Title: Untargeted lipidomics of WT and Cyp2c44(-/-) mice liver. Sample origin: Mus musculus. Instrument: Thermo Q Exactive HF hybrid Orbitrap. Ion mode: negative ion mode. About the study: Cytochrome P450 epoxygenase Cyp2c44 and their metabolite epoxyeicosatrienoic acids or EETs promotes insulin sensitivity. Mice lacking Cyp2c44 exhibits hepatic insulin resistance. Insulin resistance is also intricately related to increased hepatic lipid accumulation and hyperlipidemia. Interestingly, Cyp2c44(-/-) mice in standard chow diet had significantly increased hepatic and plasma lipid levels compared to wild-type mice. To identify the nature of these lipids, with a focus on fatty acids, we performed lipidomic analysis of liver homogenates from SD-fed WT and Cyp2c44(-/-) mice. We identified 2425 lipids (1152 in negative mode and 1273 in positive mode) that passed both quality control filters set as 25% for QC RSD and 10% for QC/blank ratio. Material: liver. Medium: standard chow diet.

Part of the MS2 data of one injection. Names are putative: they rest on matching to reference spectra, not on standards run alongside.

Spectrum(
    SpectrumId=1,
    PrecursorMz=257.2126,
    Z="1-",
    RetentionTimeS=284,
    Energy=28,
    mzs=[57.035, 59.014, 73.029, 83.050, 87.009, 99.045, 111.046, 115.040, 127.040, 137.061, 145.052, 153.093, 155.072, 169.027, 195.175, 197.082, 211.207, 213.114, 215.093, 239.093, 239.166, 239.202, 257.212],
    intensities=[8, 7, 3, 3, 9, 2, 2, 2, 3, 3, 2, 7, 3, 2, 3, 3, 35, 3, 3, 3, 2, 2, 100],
    ion=["C3H5O-", "C2H3O2-", "C3H5O2-", "C5H7O-", "C3H3O3-", "C5H7O2-", "C6H7O2-", "C5H7O3-", "", "", "", "", "", "", "C13H23O- (C2H6O2 lost)", "", "C14H27O- (CH2O2 lost)", "", "", "", "", "C15H27O2- (H2O lost)", "C15H29O3- precursor"]
)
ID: Ion formula C15H29O3-; adduct and structure open.

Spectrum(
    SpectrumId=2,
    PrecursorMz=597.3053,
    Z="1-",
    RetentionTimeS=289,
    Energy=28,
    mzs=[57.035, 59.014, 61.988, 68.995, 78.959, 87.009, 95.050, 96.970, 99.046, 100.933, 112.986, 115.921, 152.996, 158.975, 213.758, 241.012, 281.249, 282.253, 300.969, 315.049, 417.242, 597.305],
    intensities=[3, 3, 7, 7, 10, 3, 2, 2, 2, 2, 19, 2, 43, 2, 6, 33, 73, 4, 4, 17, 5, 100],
    ion=["", "", "", "", "O3P-", "", "", "", "", "", "", "", "C3H6O5P-", "", "", "C6H10O8P-", "C18H33O2-", "", "", "C9H16O10P-", "C21H38O6P-", "C27H50O12P- precursor"]
)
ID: Lipid: LPI 18:1 (C27H51O12P, [M-H]-). Double-bond position and branching are not determined.

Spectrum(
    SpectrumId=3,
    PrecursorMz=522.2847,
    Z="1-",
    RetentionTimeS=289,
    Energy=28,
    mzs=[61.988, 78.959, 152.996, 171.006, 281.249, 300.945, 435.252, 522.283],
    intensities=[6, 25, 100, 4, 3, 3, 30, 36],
    ion=["", "O3P-", "C3H6O5P-", "", "", "", "C21H40O7P- (C3H5NO2 lost)", "C24H45NO9P- precursor"]
)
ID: Ion formula C24H45NO9P-; adduct and structure open.

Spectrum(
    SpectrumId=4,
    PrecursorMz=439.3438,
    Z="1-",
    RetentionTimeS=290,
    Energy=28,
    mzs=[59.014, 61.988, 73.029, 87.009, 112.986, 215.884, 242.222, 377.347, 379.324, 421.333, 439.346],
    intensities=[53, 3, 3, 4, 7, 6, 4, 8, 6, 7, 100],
    ion=["C2H3O2-", "", "C3H5O2-", "C3H3O3-", "", "", "", "", "C24H43O3- (C2H4O2 lost)", "C26H45O4- (H2O lost)", "C26H47O5- precursor"]
)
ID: Ion formula C26H47O5-; adduct and structure open.

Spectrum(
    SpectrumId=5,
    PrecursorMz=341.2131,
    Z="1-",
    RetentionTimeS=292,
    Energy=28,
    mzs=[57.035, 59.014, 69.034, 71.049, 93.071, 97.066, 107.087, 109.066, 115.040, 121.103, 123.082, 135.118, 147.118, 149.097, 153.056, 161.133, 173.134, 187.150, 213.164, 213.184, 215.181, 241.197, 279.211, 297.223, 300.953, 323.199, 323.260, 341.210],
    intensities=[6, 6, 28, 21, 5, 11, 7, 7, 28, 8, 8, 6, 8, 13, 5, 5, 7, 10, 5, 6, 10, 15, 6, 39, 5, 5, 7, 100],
    ion=["C3H5O-", "", "C4H5O-", "C4H7O-", "C7H9-", "C6H9O-", "C8H11-", "C7H9O-", "C5H7O3-", "C9H13-", "C8H11O-", "C10H15-", "C11H15-", "C10H13O-", "C8H9O3-", "C12H17-", "C13H17-", "C14H19-", "C16H21-", "", "C16H23-", "C18H25-", "", "C21H29O- (CO2 lost)", "", "", "", "C22H29O3- precursor"]
)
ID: FA 22:7;O, C22H30O3, [M-H]- (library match).

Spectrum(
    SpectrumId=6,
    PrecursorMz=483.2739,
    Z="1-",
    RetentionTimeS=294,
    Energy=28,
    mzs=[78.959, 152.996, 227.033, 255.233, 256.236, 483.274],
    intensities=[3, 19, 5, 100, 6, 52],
    ion=["", "C3H6O5P-", "C6H12O7P-", "C16H31O2-", "", "C22H44O9P- precursor"]
)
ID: Level 3: LPG 16:0 | C22H45O9P | [M-H]-.

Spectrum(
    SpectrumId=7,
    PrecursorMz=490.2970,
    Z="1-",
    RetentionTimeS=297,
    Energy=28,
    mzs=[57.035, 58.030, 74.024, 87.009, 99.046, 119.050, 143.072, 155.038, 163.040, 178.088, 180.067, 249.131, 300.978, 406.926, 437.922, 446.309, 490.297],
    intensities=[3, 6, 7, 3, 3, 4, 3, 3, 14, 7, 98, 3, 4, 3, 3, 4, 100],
    ion=["", "C2H4NO-", "C2H4NO2-", "", "", "", "", "", "C9H7O3-", "C10H12NO2-", "C9H10NO3-", "", "", "", "", "", "C31H40NO4- precursor"]
)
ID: C31H40NO4-; most likely C31H41NO4 as [M-H]-. No structure assigned.

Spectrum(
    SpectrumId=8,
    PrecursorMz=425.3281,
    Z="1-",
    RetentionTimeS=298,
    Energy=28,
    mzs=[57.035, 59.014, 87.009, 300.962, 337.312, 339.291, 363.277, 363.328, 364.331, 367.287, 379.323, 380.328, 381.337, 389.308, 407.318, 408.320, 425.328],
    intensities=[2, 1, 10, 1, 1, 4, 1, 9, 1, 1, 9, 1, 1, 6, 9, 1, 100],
    ion=["C3H5O-", "C2H3O2-", "C3H3O3-", "", "C22H41O2- (C3H4O3 lost)", "C21H39O3- (C4H6O2 lost)", "", "C24H43O2- (CH2O3 lost)", "", "C22H39O4- (C3H6O lost)", "C24H43O3- (CH2O2 lost)", "", "C24H45O3- (CO2 lost)", "C25H41O3- (2 H2O lost)", "C25H43O4- (H2O lost)", "", "C25H45O5- precursor"]
)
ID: Ion formula C25H45O5-; adduct and structure open.

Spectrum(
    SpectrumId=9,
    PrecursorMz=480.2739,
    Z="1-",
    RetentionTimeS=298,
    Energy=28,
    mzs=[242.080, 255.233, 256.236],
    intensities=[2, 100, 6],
    ion=["", "C16H31O2-", ""]
)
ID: C22H43NO8P-; most likely C22H44NO8P as [M-H]-. No structure assigned.
Ranked candidates for C22H44NO8P [M-H]-: CCCCCCCCCCCCCCCC(=O)OCC(O)COP(=O)(O)OCCNC=O (in silico) (10%); CCCCCCCCCCCCCCCC(=O)OCC(COP(=O)(O)OCCN)OC=O (in silico) (7%); something else (83%)

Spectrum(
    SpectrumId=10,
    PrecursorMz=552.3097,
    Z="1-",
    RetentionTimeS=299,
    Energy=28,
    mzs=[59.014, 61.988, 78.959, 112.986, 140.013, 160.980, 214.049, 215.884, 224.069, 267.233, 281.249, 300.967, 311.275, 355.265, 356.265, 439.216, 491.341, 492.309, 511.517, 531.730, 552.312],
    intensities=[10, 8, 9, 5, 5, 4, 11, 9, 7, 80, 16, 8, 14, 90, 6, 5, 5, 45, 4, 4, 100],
    ion=["C2H3O2-", "", "O3P-", "", "", "", "C5H13NO6P-", "", "C7H15NO5P-", "C17H31O2-", "C18H33O2-", "", "C23H35-", "C24H35O2-", "", "", "", "", "", "", "C29H47NO7P- precursor"]
)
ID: lysophosphatidylethanolamine; LPE 24:6; C29H48NO7P; [M-H]-. Double-bond position and branching are not determined.

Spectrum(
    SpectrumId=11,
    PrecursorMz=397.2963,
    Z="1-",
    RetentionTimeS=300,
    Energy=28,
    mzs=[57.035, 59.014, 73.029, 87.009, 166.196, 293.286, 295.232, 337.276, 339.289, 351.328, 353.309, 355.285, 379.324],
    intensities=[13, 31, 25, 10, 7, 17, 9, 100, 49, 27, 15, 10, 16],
    ion=["C3H5O-", "C2H3O2-", "C3H5O2-", "C3H3O3-", "", "C20H37O-", "", "C21H37O3- (C2H4O2 lost)", "", "", "", "C21H39O4- (C2H2O lost)", ""]
)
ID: Ion formula C23H41O5-; adduct and structure open.

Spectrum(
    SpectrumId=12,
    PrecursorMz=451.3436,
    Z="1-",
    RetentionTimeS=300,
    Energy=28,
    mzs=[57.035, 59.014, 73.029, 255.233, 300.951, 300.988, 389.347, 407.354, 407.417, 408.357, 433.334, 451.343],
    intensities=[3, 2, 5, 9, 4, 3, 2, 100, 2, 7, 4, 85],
    ion=["", "", "C3H5O2-", "C16H31O2-", "", "", "", "C26H47O3- (CO2 lost)", "", "", "", "C27H47O5- precursor"]
)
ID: Ion formula C27H47O5-; adduct and structure open.

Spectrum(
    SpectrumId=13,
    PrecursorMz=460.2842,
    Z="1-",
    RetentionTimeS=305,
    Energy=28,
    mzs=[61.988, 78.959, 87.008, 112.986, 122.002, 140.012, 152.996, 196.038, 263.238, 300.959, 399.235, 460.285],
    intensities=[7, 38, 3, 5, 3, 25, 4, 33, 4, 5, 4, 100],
    ion=["", "O3P-", "C3H3O3-", "", "C2H5NO3P-", "C2H7NO4P-", "C3H6O5P-", "C5H11NO5P-", "C18H31O-", "", "", "C23H43NO6P- precursor"]
)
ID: Ion formula C23H43NO6P-; adduct and structure open.

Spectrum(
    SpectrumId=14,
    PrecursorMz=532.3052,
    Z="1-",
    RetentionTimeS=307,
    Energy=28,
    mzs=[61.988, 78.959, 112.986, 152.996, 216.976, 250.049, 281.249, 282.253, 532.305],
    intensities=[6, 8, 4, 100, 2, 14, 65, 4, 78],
    ion=["", "O3P-", "", "C3H6O5P-", "", "C8H13NO6P-", "C18H33O2-", "", "C26H47NO8P- precursor"]
)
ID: Best ion formula, uncertain: C26H47NO8P-. Likely class: Glycerophospholipids.

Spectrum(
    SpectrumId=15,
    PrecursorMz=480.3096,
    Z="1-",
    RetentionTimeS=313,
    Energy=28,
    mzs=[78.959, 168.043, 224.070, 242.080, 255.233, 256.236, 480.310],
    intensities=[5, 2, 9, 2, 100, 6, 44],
    ion=["O3P-", "", "C7H15NO5P-", "", "C16H31O2-", "", "C23H47NO7P- precursor"]
)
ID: Ion formula C23H47NO7P-; adduct and structure open.

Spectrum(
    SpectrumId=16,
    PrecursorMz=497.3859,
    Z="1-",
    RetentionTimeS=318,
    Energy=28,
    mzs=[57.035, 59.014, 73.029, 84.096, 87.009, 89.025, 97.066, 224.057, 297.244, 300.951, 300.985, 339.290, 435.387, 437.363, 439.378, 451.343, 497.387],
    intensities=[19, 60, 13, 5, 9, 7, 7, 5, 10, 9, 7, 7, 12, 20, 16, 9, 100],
    ion=["C3H5O-", "C2H3O2-", "C3H5O2-", "", "C3H3O3-", "C3H5O3-", "C6H9O-", "", "C18H33O3-", "", "", "C21H39O3-", "C28H51O3- (CH2O3 lost)", "C27H49O4- (C2H4O2 lost)", "C27H51O4- (C2H2O2 lost)", "C27H47O5- (C2H6O lost)", "C29H53O6- precursor"]
)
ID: Best ion formula, uncertain: C29H53O6-.

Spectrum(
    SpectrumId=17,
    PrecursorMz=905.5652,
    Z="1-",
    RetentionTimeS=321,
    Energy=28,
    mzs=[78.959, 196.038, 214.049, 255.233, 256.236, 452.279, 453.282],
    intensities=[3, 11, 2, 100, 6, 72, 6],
    ion=["", "C5H11NO5P-", "", "C16H31O2-", "", "C21H43NO7P-", ""]
)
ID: Ion formula C42H87N2O14P2-; adduct and structure open.

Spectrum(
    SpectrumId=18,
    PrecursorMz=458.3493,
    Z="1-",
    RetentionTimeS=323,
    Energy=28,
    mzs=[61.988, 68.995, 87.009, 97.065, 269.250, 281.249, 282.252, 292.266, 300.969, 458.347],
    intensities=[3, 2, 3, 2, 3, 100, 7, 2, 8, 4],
    ion=["", "", "", "", "", "C18H33O2-", "", "", "", "C25H48NO6- precursor"]
)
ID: Formula only (level 4): ion C25H48NO6-; adduct uncertain.

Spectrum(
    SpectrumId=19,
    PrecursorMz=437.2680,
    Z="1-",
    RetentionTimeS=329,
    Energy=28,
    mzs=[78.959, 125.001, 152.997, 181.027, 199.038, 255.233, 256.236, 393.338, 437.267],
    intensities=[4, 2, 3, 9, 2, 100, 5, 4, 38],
    ion=["O3P-", "", "", "C5H10O5P-", "", "C16H31O2-", "", "", "C21H42O7P- precursor"]
)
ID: C21H42O7P-; most likely C21H43O7P as [M-H]-. No structure assigned. Likely class: Glycerophospholipids.
Ranked candidates for C21H43O7P [M-H]-: CCCCCCCCCCCCCCCC(=O)OCC(O)COP(=O)(O)OCC (50%); CCCCCCCCCCCCCCCC(=O)OCC(O)COP(=O)(OC)OC (10%); CCCCCCCCCCCCCCCC(=O)OC(CO)COP(=O)(O)OCC (in silico) (4%); something else (36%)

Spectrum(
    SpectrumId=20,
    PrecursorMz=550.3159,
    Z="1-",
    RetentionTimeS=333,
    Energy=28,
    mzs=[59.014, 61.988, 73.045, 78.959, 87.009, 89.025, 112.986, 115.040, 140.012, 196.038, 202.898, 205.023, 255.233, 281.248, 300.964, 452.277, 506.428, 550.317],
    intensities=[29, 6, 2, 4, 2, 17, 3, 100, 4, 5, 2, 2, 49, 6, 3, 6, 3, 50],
    ion=["C2H3O2-", "", "", "", "", "C3H5O3-", "", "C5H7O3-", "C2H7NO4P-", "C5H11NO5P-", "", "", "C16H31O2-", "", "", "", "", "C26H49NO9P- precursor"]
)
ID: Ion formula C26H49NO9P-; adduct and structure open. Likely class: Glycerophospholipids.
